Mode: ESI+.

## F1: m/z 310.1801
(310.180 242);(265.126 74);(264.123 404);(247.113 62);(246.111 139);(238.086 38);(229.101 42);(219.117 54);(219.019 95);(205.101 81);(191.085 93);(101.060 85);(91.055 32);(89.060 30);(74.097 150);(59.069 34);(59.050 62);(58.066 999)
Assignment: Composition C20H24NO2+; not identified further. Eluted at 3.4 min.
Assigned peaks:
58.066 = C3H8N+
59.050 = C3H7O+
74.097 = C4H12N+
101.060 = C5H9O2+
191.085 = C15H11+
205.101 = C16H13+
219.117 = C17H15+ (C3H9NO2 lost)
310.180 = C20H24NO2+ (precursor)

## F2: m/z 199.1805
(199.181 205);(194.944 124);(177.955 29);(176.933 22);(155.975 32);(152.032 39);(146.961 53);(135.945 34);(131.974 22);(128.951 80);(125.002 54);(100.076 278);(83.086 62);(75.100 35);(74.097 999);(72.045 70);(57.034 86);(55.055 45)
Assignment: Ion C11H23N2O+, likely [M+H]+ of C11H22N2O; structure open. Class: Organic carbonic acids and derivatives. Eluted at 3.4 min.
Assigned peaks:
55.055 = C4H7+
57.034 = C3H5O+
72.045 = C3H6NO+
74.097 = C4H12N+
83.086 = C6H11+
100.076 = C5H10NO+ (C6H13N lost)
199.181 = C11H23N2O+ (precursor)
Structure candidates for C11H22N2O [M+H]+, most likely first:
3-cyclohexyl-1,1-diethylurea, CCN(CC)C(=O)NC1CCCCC1: 0.45
not listed: 0.55

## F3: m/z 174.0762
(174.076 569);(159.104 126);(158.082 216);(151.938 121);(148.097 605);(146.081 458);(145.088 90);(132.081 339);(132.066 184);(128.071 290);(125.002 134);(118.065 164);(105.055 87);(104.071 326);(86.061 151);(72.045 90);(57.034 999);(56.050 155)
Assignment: Composition C7H12NO4+; not identified further. Eluted at 3.5 min.
Assigned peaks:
56.050 = C3H6N+
57.034 = C3H5O+
72.045 = C3H6NO+
86.061 = C4H8NO+ (C3H4O3 lost)
104.071 = C4H10NO2+ (C3H2O2 lost)
105.055 = C4H9O3+ (C3H3NO lost)
128.071 = C6H10NO2+ (CH2O2 lost)
132.066 = C5H10NO3+ (C2H2O lost)
146.081 = C6H12NO3+ (CO lost)
174.076 = C7H12NO4+ (precursor)

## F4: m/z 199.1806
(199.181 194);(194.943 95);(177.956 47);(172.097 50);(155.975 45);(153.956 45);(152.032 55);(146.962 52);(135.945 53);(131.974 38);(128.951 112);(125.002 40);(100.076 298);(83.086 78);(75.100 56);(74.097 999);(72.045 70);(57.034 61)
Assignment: Ion C11H23N2O+, likely [M+H]+ of C11H22N2O; structure open. Class: Organic carbonic acids and derivatives. Eluted at 3.5 min.
Assigned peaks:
57.034 = C3H5O+
72.045 = C3H6NO+
74.097 = C4H12N+
83.086 = C6H11+
100.076 = C5H10NO+ (C6H13N lost)
199.181 = C11H23N2O+ (precursor)
Structure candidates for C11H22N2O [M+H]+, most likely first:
3-cyclohexyl-1,1-diethylurea, CCN(CC)C(=O)NC1CCCCC1: 0.45
not listed: 0.55

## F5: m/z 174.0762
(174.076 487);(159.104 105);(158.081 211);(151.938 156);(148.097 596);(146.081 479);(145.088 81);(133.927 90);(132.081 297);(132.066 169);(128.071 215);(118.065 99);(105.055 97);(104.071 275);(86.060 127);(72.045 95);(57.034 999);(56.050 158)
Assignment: Composition C7H12NO4+; not identified further. Eluted at 3.6 min.
Assigned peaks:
56.050 = C3H6N+
57.034 = C3H5O+
72.045 = C3H6NO+
86.060 = C4H8NO+ (C3H4O3 lost)
104.071 = C4H10NO2+ (C3H2O2 lost)
105.055 = C4H9O3+ (C3H3NO lost)
128.071 = C6H10NO2+ (CH2O2 lost)
132.066 = C5H10NO3+ (C2H2O lost)
146.081 = C6H12NO3+ (CO lost)
174.076 = C7H12NO4+ (precursor)

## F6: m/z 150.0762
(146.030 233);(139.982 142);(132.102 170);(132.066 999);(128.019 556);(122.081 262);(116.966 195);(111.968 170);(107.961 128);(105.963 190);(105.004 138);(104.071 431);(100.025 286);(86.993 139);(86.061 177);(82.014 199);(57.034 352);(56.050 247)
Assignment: Ion C5H12NO4+, likely [M+H]+ of C5H11NO4; structure open. Eluted at 3.6 min.
Assigned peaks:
56.050 = C3H6N+ (C2H6O4 lost)
57.034 = C3H5O+ (C2H7NO3 lost)
86.061 = C4H8NO+ (CH2O2 + H2O lost)
104.071 = C4H10NO2+ (CH2O2 lost)
122.081 = C4H12NO3+ (CO lost)
132.066 = C5H10NO3+ (H2O lost)

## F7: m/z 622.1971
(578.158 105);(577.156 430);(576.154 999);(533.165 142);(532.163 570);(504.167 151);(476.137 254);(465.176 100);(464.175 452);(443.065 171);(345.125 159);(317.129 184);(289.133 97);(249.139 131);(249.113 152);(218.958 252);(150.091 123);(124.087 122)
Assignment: No confident match or formula. Eluted at 3.6 min.

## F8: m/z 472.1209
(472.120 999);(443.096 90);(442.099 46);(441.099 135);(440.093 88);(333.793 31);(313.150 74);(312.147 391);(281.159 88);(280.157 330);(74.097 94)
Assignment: Unassigned. Eluted at 3.6 min.

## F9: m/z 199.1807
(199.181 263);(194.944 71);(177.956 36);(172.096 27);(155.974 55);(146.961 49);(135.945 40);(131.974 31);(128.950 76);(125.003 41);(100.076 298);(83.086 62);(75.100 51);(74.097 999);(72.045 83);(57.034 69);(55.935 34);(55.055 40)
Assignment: Ion C11H23N2O+, likely [M+H]+ of C11H22N2O; structure open. Class: Organic carbonic acids and derivatives. Eluted at 3.6 min.
Assigned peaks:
55.055 = C4H7+
57.034 = C3H5O+
72.045 = C3H6NO+
74.097 = C4H12N+
83.086 = C6H11+
100.076 = C5H10NO+ (C6H13N lost)
199.181 = C11H23N2O+ (precursor)
Structure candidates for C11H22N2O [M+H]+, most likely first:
3-cyclohexyl-1,1-diethylurea, CCN(CC)C(=O)NC1CCCCC1: 0.45
not listed: 0.55

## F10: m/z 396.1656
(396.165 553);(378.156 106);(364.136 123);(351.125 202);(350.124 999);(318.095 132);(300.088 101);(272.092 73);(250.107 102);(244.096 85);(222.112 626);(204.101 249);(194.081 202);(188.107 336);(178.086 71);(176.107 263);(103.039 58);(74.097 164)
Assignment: Composition C19H26NO8+; not identified further. Eluted at 3.6 min.
Assigned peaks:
74.097 = C4H12N+
103.039 = C4H7O3+
176.107 = C11H14NO+
178.086 = C10H12NO2+
188.107 = C12H14NO+
194.081 = C10H12NO3+
222.112 = C12H16NO3+
250.107 = C13H16NO4+
300.088 = C16H14NO5+ (C3H12O3 lost)
350.124 = C17H20NO7+ (C2H6O lost)
378.156 = C19H24NO7+ (H2O lost)
396.165 = C19H26NO8+ (precursor)

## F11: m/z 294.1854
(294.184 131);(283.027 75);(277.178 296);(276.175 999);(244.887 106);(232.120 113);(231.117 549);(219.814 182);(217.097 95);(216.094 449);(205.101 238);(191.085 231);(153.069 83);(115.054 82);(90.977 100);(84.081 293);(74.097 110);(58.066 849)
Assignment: Ion C20H24NO+, likely [M+H]+ of C20H23NO; structure open. Class: Dibenzocycloheptenes. Eluted at 3.6 min.
Assigned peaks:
58.066 = C3H8N+
74.097 = C4H12N+
84.081 = C5H10N+
115.054 = C9H7+
153.069 = C12H9+
191.085 = C15H11+
205.101 = C16H13+ (C4H11NO lost)
216.094 = C17H12+•
231.117 = C18H15+ (C2H9NO lost)
276.175 = C20H22N+ (H2O lost)
294.184 = C20H24NO+ (precursor)
Structure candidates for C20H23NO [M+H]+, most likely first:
E-10-Hydroxyamitriptyline, CN(C)CCC=C1c2ccccc2CC(O)c2ccccc21: 0.55
CN(C)CCCC1(O)c2ccccc2C=Cc2ccccc21: 0.05
not listed: 0.40

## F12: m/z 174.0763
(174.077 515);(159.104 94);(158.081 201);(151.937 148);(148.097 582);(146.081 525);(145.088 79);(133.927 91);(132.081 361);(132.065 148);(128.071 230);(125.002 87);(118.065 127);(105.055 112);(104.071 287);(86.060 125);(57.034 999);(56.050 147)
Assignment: Composition C7H12NO4+; not identified further. Eluted at 3.7 min.
Assigned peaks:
56.050 = C3H6N+
57.034 = C3H5O+
86.060 = C4H8NO+ (C3H4O3 lost)
104.071 = C4H10NO2+ (C3H2O2 lost)
105.055 = C4H9O3+ (C3H3NO lost)
128.071 = C6H10NO2+ (CH2O2 lost)
132.065 = C5H10NO3+ (C2H2O lost)
146.081 = C6H12NO3+ (CO lost)
174.077 = C7H12NO4+ (precursor)

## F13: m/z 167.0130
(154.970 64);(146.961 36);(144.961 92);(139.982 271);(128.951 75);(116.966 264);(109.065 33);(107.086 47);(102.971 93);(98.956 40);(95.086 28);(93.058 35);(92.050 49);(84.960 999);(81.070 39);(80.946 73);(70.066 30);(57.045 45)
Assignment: Unassigned. Eluted at 3.7 min.

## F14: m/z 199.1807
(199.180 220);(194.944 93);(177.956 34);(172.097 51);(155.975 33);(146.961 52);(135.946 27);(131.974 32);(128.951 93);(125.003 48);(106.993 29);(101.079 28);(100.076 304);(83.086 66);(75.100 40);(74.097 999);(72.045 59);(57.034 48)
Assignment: Ion C11H23N2O+, likely [M+H]+ of C11H22N2O; structure open. Class: Organic carbonic acids and derivatives. Eluted at 3.7 min.
Assigned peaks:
57.034 = C3H5O+
72.045 = C3H6NO+
74.097 = C4H12N+
83.086 = C6H11+
100.076 = C5H10NO+ (C6H13N lost)
199.180 = C11H23N2O+ (precursor)
Structure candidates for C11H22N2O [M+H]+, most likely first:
3-cyclohexyl-1,1-diethylurea, CCN(CC)C(=O)NC1CCCCC1: 0.45
not listed: 0.55

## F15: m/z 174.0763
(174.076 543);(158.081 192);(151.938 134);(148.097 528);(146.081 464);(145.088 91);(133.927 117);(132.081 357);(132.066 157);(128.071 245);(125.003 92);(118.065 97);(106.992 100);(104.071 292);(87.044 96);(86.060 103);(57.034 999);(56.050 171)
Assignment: Composition C7H12NO4+; not identified further. Eluted at 3.8 min.
Assigned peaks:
56.050 = C3H6N+
57.034 = C3H5O+
86.060 = C4H8NO+ (C3H4O3 lost)
87.044 = C4H7O2+ (C3H5NO2 lost)
104.071 = C4H10NO2+ (C3H2O2 lost)
128.071 = C6H10NO2+ (CH2O2 lost)
132.066 = C5H10NO3+ (C2H2O lost)
146.081 = C6H12NO3+ (CO lost)
174.076 = C7H12NO4+ (precursor)

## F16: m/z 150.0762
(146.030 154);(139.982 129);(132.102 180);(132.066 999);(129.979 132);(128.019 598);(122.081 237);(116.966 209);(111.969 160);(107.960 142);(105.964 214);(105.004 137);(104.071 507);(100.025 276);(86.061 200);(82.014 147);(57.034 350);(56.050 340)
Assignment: Ion C5H12NO4+, likely [M+H]+ of C5H11NO4; structure open. Eluted at 3.8 min.
Assigned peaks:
56.050 = C3H6N+ (C2H6O4 lost)
57.034 = C3H5O+ (C2H7NO3 lost)
86.061 = C4H8NO+ (CH2O2 + H2O lost)
104.071 = C4H10NO2+ (CH2O2 lost)
122.081 = C4H12NO3+ (CO lost)
132.066 = C5H10NO3+ (H2O lost)

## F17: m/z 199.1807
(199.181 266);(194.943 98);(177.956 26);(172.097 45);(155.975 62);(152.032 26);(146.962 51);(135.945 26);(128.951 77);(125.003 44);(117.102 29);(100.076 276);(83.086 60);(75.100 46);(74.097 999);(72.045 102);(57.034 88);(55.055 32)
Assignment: Ion C11H23N2O+, likely [M+H]+ of C11H22N2O; structure open. Class: Organic carbonic acids and derivatives. Eluted at 3.8 min.
Assigned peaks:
57.034 = C3H5O+
72.045 = C3H6NO+
74.097 = C4H12N+
83.086 = C6H11+
100.076 = C5H10NO+ (C6H13N lost)
199.181 = C11H23N2O+ (precursor)
Structure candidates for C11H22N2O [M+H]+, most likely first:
3-cyclohexyl-1,1-diethylurea, CCN(CC)C(=O)NC1CCCCC1: 0.45
not listed: 0.55

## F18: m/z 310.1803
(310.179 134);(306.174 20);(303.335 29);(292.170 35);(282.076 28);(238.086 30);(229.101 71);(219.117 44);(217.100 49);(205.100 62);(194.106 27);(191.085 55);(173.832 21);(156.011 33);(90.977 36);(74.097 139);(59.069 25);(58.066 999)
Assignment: Composition C20H24NO2+; not identified further. Eluted at 3.8 min.
Assigned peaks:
58.066 = C3H8N+
74.097 = C4H12N+
219.117 = C17H15+ (C3H9NO2 lost)
229.101 = C18H13+ (C2H11NO2 lost)
310.179 = C20H24NO2+ (precursor)

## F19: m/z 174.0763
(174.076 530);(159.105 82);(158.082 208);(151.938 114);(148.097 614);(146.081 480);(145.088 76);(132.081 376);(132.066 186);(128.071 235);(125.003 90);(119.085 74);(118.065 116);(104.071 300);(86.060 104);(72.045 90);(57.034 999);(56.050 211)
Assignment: Composition C7H12NO4+; not identified further. Eluted at 3.9 min.
Assigned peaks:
56.050 = C3H6N+
57.034 = C3H5O+
72.045 = C3H6NO+
86.060 = C4H8NO+ (C3H4O3 lost)
104.071 = C4H10NO2+ (C3H2O2 lost)
128.071 = C6H10NO2+ (CH2O2 lost)
132.066 = C5H10NO3+ (C2H2O lost)
146.081 = C6H12NO3+ (CO lost)
174.076 = C7H12NO4+ (precursor)

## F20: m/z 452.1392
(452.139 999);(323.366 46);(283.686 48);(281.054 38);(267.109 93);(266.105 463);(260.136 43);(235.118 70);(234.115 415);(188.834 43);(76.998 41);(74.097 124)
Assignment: No confident match or formula. Eluted at 3.9 min.

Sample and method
Instrument: Q Exactive HF
Preparation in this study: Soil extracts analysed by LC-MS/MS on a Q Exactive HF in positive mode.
Sample: run type: pooled QC
Data set: Tuebingen Forest Soil Meta-Metabolome
